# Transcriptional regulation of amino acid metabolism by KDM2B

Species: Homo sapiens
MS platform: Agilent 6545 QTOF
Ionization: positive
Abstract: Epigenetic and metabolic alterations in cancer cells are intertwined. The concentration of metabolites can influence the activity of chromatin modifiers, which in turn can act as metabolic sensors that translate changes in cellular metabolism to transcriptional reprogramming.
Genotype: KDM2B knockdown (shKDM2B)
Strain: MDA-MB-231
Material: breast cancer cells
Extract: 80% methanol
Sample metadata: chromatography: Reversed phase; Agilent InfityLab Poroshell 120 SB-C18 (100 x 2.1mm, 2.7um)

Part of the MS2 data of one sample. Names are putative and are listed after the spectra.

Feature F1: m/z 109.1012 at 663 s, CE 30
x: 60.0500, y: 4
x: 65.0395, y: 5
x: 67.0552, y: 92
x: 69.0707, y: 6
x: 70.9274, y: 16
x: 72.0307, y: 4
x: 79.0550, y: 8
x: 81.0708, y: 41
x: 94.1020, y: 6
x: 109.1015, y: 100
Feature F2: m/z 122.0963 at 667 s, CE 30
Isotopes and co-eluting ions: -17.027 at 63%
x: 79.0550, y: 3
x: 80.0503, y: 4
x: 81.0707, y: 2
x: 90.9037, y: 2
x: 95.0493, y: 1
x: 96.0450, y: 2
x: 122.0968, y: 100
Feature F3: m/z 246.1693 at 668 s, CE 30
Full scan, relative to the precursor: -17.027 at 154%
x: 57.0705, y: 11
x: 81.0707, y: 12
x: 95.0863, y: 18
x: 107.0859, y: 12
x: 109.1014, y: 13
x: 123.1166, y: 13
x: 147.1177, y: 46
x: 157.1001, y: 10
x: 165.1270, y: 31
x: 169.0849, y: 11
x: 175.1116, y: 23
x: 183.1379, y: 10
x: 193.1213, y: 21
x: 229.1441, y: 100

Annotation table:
F1 (109.1012): Ion formula C8H13+; adduct and structure open.
Peak formulas, by exact mass: 65.0395 C5H5+ (loss of C3H8); 67.0552 C5H7+ (loss of C3H6); 69.0707 C5H9+ (loss of C3H4); 79.0550 C6H7+ (loss of C2H6); 81.0708 C6H9+ (loss of C2H4); 109.1015 C8H13+ precursor
F2 (122.0963): Ion formula C8H12N+; adduct and structure open.
Peak formulas, by exact mass: 79.0550 C6H7+ (loss of C2H5N); 80.0503 C5H6N+ (loss of C3H6); 81.0707 C6H9+ (loss of C2H3N); 122.0968 C8H12N+ precursor
F3 (246.1693): Likely formula C12H20O4 ([M+NH4]+, ion C12H24NO4+).
Peak formulas, by exact mass: 57.0705 C4H9+; 81.0707 C6H9+; 95.0863 C7H11+; 107.0859 C8H11+; 109.1014 C8H13+; 123.1166 C9H15+; 147.1177 C11H15+ (loss of CH9NO4); 165.1270 C11H17O+ (loss of CH7NO3); 175.1116 C12H15O+ (loss of H9NO3); 183.1379 C11H19O2+ (loss of CH5NO2); 229.1441 C12H21O4+ (loss of NH3)
